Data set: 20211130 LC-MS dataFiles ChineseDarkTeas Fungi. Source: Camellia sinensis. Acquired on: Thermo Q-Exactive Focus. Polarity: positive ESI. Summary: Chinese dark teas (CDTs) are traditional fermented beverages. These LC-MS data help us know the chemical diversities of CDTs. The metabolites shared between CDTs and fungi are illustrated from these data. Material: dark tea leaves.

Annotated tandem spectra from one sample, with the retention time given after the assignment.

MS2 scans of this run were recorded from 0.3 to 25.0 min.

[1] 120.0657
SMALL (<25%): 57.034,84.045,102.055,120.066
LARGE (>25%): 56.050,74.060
C4H10NO3+; most likely C4H9NO3 as [M+H]+. No structure assigned. Class: Carboxylic acids and derivatives. Confidence 1.00. Retention time: 1.3 min.
Peak assignments: 56.050: C3H6N+ (CH2O2 + H2O lost); 57.034: C3H5O+ (CH5NO2 lost); 74.060: C3H8NO+ (CH2O2 lost); 84.045: C4H6NO+ (2 H2O lost); 102.055: C4H8NO2+ (H2O lost); 120.066: C4H10NO3+ precursor
Candidates for C4H9NO3 [M+H]+, with the chance of each: 16% threonine, CC(O)C(N)C(=O)O; 84% not listed

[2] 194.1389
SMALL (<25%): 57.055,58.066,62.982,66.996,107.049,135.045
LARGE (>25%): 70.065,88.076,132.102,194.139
C8H20NO4+; most likely C8H19NO4 as [M+H]+. No structure assigned. Confidence 0.99. Retention time: 1.5 min.
Peak assignments: 58.066: C3H8N+; 70.065: C4H8N+; 88.076: C4H10NO+; 132.102: C6H14NO2+ (C2H6O2 lost); 194.139: C8H20NO4+ precursor
Candidates for C8H19NO4 [M+H]+, with the chance of each: 16% 2-[2-(2-hydroxyethoxy)ethyl-(2-hydroxyethyl)amino]ethanol, OCCOCCN(CCO)CCO; 8% 2-[2-[2-(2-hydroxyethoxy)ethylamino]ethoxy]ethanol, OCCOCCNCCOCCO; 76% not listed

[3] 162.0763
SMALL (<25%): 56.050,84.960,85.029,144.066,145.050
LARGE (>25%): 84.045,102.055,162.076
Ion formula C6H12NO4+; adduct and structure open. Confidence 1.00. Retention time: 1.4 min.
Peak assignments: 56.050: C3H6N+; 84.045: C4H6NO+ (C2H6O3 lost); 85.029: C4H5O2+ (C2H7NO2 lost); 102.055: C4H8NO2+ (C2H4O2 lost); 144.066: C6H10NO3+ (H2O lost); 145.050: C6H9O4+ (NH3 lost); 162.076: C6H12NO4+ precursor

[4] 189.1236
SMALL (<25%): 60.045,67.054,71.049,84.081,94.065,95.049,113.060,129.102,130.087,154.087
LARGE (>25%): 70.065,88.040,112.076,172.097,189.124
Ion formula C8H17N2O3+; adduct and structure open. Confidence 1.00. Retention time: 1.5 min.
Peak assignments: 60.045: C2H6NO+; 67.054: C5H7+; 70.065: C4H8N+; 71.049: C4H7O+; 84.081: C5H10N+; 88.040: C3H6NO2+; 94.065: C6H8N+ (C2H9NO3 lost); 95.049: C6H7O+ (C2H10N2O2 lost); 112.076: C6H10NO+ (C2H7NO2 lost); 113.060: C6H9O2+ (C2H8N2O lost); 129.102: C6H13N2O+ (C2H4O2 lost); 130.087: C6H12NO2+ (C2H5NO lost); 154.087: C8H12NO2+ (H2O + NH3 lost); 172.097: C8H14NO3+ (NH3 lost); 189.124: C8H17N2O3+ precursor

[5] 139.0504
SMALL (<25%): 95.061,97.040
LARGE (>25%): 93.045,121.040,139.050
[M+H]+, C6H6N2O2, O=C(O)C=Cc1cnc[nH]1, Urocanic acid [level 2]. Retention time: 2.2 min.
Peak assignments: 93.045: C5H5N2+ (CH2O2 lost); 95.061: C5H7N2+ (CO2 lost); 97.040: C4H5N2O+ (C2H2O lost); 121.040: C6H5N2O+ (H2O lost); 139.050: C6H7N2O2+ precursor

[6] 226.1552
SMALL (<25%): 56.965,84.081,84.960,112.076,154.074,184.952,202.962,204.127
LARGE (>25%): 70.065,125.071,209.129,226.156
C11H20N3O2+; most likely C11H19N3O2 as [M+H]+. No structure assigned. Class: Carboxylic acids and derivatives. Confidence 0.80. Retention time: 1.7 min.
Peak assignments: 70.065: C4H8N+; 84.081: C5H10N+; 112.076: C6H10NO+; 125.071: C6H9N2O+; 209.129: C11H17N2O2+ (NH3 lost); 226.156: C11H20N3O2+ precursor
Candidates for C11H19N3O2 [M+H]+, with the chance of each: 30% NCCCCC1NC(=O)C2CCCN2C1=O; 70% not listed

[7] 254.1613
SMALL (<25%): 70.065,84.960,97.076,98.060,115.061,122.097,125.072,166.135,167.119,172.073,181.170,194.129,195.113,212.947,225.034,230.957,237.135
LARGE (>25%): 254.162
Ion formula C11H20N5O2+; adduct and structure open. Confidence 1.00. Retention time: 2.0 min.
Peak assignments: 70.065: C4H8N+; 97.076: C5H9N2+; 98.060: C5H8NO+; 122.097: C8H12N+; 125.072: C6H9N2O+; 166.135: C9H16N3+ (C2H4N2O2 lost); 167.119: C9H15N2O+ (C2H5N3O lost); 194.129: C10H16N3O+ (CH4N2O lost); 195.113: C10H15N2O2+ (CH5N3 lost); 237.135: C11H17N4O2+ (NH3 lost); 254.162: C11H20N5O2+ precursor

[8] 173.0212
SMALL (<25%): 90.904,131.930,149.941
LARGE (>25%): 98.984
C3H10O6P+; most likely C3H9O6P as [M+H]+. No structure assigned. Confidence 0.97. Retention time: 1.4 min.
Peak assignments: 98.984: H4O4P+ (C3H6O2 lost)
Candidates for C3H9O6P [M+H]+, with the chance of each: 37% Glycerol 3-phosphate, O=P(O)(O)OCC(O)CO; 11% Glycerol 2-phosphate, O=P(O)(O)OC(CO)CO; 5% 1,2-dihydroxypropyl dihydrogen phosphate, CC(O)C(O)OP(=O)(O)O; 4% 1,1-dihydroxypropan-2-yl dihydrogen phosphate, CC(OP(=O)(O)O)C(O)O; 43% not listed

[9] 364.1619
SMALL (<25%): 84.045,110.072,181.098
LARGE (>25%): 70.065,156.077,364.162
C16H22N5O5+; most likely C16H21N5O5 as [M+H]+. No structure assigned. Class: Polypeptides. Confidence 0.92. Retention time: 4.3 min.
Peak assignments: 70.065: C4H8N+; 84.045: C4H6NO+; 110.072: C5H8N3+; 156.077: C6H10N3O2+; 364.162: C16H22N5O5+ precursor
Candidates, with the chance of each: 17% O=C1CCC(C(=O)N2CCCC2C(=O)NC(Cc2cnc[nH]2)C(=O)O)N1 as [M+H]+ (in silico); 8% NC(CCC(=O)O)C(=O)N1CCCC1C(=O)NC(Cc1cnc[nH]1)C(=O)O as [M+H-H2O]+; 3% O=C1CCC(C(=O)NC(CC2C=NC=N2)C(=O)N2CCCC2C(=O)O)N1 as [M+H]+; 72% not listed

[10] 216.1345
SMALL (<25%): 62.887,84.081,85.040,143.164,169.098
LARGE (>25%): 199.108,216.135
C9H18N3O3+; most likely C9H17N3O3 as [M+H]+. No structure assigned. Confidence 0.77. Retention time: 1.3 min.
Peak assignments: 84.081: C5H10N+; 85.040: C3H5N2O+; 169.098: C8H13N2O2+ (CH5NO lost); 199.108: C9H15N2O3+ (NH3 lost); 216.135: C9H18N3O3+ precursor

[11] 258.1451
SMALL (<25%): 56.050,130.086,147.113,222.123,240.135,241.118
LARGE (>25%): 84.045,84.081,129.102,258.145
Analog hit: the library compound | NC(CCCCNC(=O)CCC(N)C(=O)O)C(=O)O | [M+H]+ | delta -18.0106 | -H2O. 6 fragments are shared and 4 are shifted. That gives C11H20N3O4+. The formula is firmer than the structure. Retention time: 1.5 min.
Peak assignments: 56.050: C3H6N+; 84.045: C4H6NO+; 84.081: C5H10N+; 129.102: C6H13N2O+; 130.086: C6H12NO2+; 147.113: C6H15N2O2+; 240.135: C11H18N3O3+ (H2O lost); 258.145: C11H20N3O4+ precursor

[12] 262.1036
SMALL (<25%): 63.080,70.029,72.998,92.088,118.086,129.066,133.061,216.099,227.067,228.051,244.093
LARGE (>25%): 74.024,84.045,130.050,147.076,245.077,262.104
C9H16N3O6+; most likely C9H15N3O6 as [M+H]+. No structure assigned. Confidence 0.95. Retention time: 1.4 min.
Peak assignments: 70.029: C3H4NO+; 74.024: C2H4NO2+; 84.045: C4H6NO+; 118.086: C5H12NO2+; 129.066: C5H9N2O2+; 130.050: C5H8NO3+; 133.061: C4H9N2O3+; 147.076: C5H11N2O3+; 216.099: C8H14N3O4+ (CH2O2 lost); 227.067: C9H11N2O5+ (H2O + NH3 lost); 244.093: C9H14N3O5+ (H2O lost); 245.077: C9H13N2O6+ (NH3 lost); 262.104: C9H16N3O6+ precursor
Candidates for C9H15N3O6 [M+H]+, with the chance of each: 27% NC(=O)CCC(NC(=O)CC(N)C(=O)O)C(=O)O; 12% aspartylglutamine, NC(=O)CCC(NC(=O)C(N)CC(=O)O)C(=O)O; 6% gamma-Glutamylasparagine, NC(=O)CC(NC(=O)CCC(N)C(=O)O)C(=O)O; 55% not listed

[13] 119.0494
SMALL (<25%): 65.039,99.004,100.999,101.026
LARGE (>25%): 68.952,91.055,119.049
Ion formula C8H7O+; adduct and structure open. May be an in-source fragment. Confidence 0.99. Retention time: 3.0 min.
Peak assignments: 65.039: C5H5+ (C3H2O lost); 91.055: C7H7+ (CO lost); 119.049: C8H7O+ precursor

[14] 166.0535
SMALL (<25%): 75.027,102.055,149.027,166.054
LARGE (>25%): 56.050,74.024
Putatively Methionine sulfoxide (C5H11NO3S, [M+H]+): C[S+]([O-])CCC(N)C(=O)O. Retention time: 1.4 min.
Peak assignments: 56.050: C3H6N+; 74.024: C2H4NO2+ (C3H8OS lost); 102.055: C4H8NO2+ (CH4OS lost); 149.027: C5H9O3S+ (NH3 lost); 166.054: C5H12NO3S+ precursor

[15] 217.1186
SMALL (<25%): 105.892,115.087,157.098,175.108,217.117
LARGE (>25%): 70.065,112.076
[M+H]+, C9H16N2O4, CC(=O)NCCCC(NC(C)=O)C(=O)O, 2,5-Bis(acetylamino)pentanoic acid [level 2]. Retention time: 4.2 min.
Peak assignments: 70.065: C4H8N+; 112.076: C6H10NO+; 115.087: C5H11N2O+; 157.098: C7H13N2O2+ (C2H4O2 lost); 175.108: C7H15N2O3+ (C2H2O lost); 217.117: C9H17N2O4+ precursor

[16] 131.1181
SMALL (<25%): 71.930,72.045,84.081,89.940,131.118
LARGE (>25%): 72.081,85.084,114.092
N-acetylputrescine, CC(=O)NCCCCN; C6H14N2O, [M+H]+. No standard was run. Class: Carboximidic acids and derivatives. Confidence 0.98. Retention time: 1.5 min.
Peak assignments: 72.045: C3H6NO+ (C3H9N lost); 72.081: C4H10N+ (C2H5NO lost); 114.092: C6H12NO+ (NH3 lost); 131.118: C6H15N2O+ precursor
Candidates for C6H14N2O [M+H]+, with the chance of each: 98% N-acetylputrescine, CC(=O)NCCCCN; 2% not listed

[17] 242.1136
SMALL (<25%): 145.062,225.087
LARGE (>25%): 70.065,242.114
C10H16N3O4+; most likely C10H15N3O4 as [M+H]+. No structure assigned. Confidence 0.82. Retention time: 1.5 min.
Peak assignments: 70.065: C4H8N+; 225.087: C10H13N2O4+ (NH3 lost); 242.114: C10H16N3O4+ precursor

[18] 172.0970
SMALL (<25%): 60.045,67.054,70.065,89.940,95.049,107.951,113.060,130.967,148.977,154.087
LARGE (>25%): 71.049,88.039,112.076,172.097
Ion formula C8H14NO3+; adduct and structure open. Confidence 0.99. Retention time: 1.5 min.
Peak assignments: 60.045: C2H6NO+; 67.054: C5H7+; 70.065: C4H8N+; 71.049: C4H7O+; 88.039: C3H6NO2+ (C5H8O lost); 95.049: C6H7O+ (C2H7NO2 lost); 112.076: C6H10NO+ (C2H4O2 lost); 113.060: C6H9O2+ (C2H5NO lost); 154.087: C8H12NO2+ (H2O lost); 172.097: C8H14NO3+ precursor

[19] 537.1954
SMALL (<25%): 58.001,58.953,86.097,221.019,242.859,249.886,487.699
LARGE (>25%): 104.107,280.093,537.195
Ion formula C16H40N2NaO12P2+; adduct and structure open. Class: Glycerophospholipids. Confidence 0.97. Retention time: 1.3 min.
Peak assignments: 86.097: C5H12N+; 104.107: C5H14NO+; 280.093: C8H20NNaO6P+; 537.195: C16H40N2NaO12P2+ precursor

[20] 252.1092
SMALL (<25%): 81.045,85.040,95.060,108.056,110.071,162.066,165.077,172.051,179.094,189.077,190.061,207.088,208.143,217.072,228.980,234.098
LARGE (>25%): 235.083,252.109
C10H14N5O3+; most likely C10H13N5O3 as [M+H]+. No structure assigned. Confidence 0.81. Retention time: 1.3 min.
Peak assignments: 81.045: C4H5N2+; 85.040: C3H5N2O+; 95.060: C5H7N2+; 108.056: C5H6N3+; 110.071: C5H8N3+; 162.066: C8H8N3O+ (C2H6N2O2 lost); 165.077: C7H9N4O+ (C3H5NO2 lost); 172.051: C9H6N3O+ (CH8N2O2 lost); 179.094: C8H11N4O+ (C2H3NO2 lost); 189.077: C9H9N4O+ (CH5NO2 lost); 190.061: C9H8N3O2+ (CH6N2O lost); 207.088: C9H11N4O2+ (CH3NO lost); 217.072: C10H9N4O2+ (H2O + NH3 lost); 235.083: C10H11N4O3+ (NH3 lost); 252.109: C10H14N5O3+ precursor
Candidates, with the chance of each: 20% NC(=O)CC1NC(=O)C(Cc2cnc[nH]2)NC1=O as [M+H]+ (in silico); 4% Asparaginyl-Histidine, NC(=O)CC(N)C(=O)NC(Cc1c[nH]cn1)C(=O)O as [M+H-H2O]+; 76% not listed

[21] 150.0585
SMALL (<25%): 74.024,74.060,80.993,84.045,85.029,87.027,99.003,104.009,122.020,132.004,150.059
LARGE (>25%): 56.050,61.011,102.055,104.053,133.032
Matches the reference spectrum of Methionine. Formula C5H11NO2S, ion [M+H]+, structure CSCCC(N)C(=O)O. Retention time: 1.8 min.
Peak assignments: 56.050: C3H6N+ (C2H6O2S lost); 61.011: C2H5S+ (C3H7NO2 lost); 74.024: C2H4NO2+ (C3H8S lost); 74.060: C3H8NO+ (C2H4OS lost); 84.045: C4H6NO+ (CH6OS lost); 85.029: C4H5O2+ (CH7NS lost); 87.027: C4H7S+ (CH5NO2 lost); 102.055: C4H8NO2+ (CH4S lost); 104.053: C4H10NS+ (CH2O2 lost); 133.032: C5H9O2S+ (NH3 lost); 150.059: C5H12NO2S+ precursor

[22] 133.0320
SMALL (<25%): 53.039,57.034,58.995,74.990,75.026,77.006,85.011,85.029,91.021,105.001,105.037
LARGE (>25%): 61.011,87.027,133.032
Ion formula C5H9O2S+; adduct and structure open. Confidence 1.00. Retention time: 2.2 min.
Peak assignments: 57.034: C3H5O+ (C2H4OS lost); 58.995: C2H3S+ (C3H6O2 lost); 61.011: C2H5S+ (C3H4O2 lost); 77.006: C2H5OS+ (C3H4O lost); 85.011: C4H5S+ (CH4O2 lost); 85.029: C4H5O2+ (CH4S lost); 87.027: C4H7S+ (CH2O2 lost); 105.001: C3H5O2S+ (C2H4 lost); 105.037: C4H9OS+ (CO lost); 133.032: C5H9O2S+ precursor

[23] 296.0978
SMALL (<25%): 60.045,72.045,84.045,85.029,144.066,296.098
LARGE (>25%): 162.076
C10H18NO9+; most likely C10H17NO9 as [M+H]+. No structure assigned. Confidence 0.97. Retention time: 1.4 min.
Peak assignments: 60.045: C2H6NO+; 72.045: C3H6NO+; 84.045: C4H6NO+; 85.029: C4H5O2+; 144.066: C6H10NO3+; 162.076: C6H12NO4+; 296.098: C10H18NO9+ precursor
Candidates for C10H17NO9 [M+H]+, with the chance of each: 44% malyl alpha-glucosaminide, NC1C(OC(CC(=O)O)C(=O)O)OC(CO)C(O)C1O; 7% NC1C(OC(=O)C(O)CC(=O)O)OC(CO)C(O)C1O; 49% not listed

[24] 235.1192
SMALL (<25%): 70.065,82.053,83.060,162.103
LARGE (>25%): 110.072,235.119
Cyclo(his-pro), C11H14N4O2, [M+H]+, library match (level 2). SMILES n1c[nH]c(CC2NC(=O)C3CCCN3C2=O)c1. Retention time: 1.5 min.
Peak assignments: 70.065: C4H8N+ pyrrolinium (proline/pyrrolidine immonium); 83.060: C4H7N2+; 110.072: C5H8N3+ histidine immonium; 162.103: C9H12N3+ (C2H3NO2 lost); 235.119: C11H15N4O2+ precursor
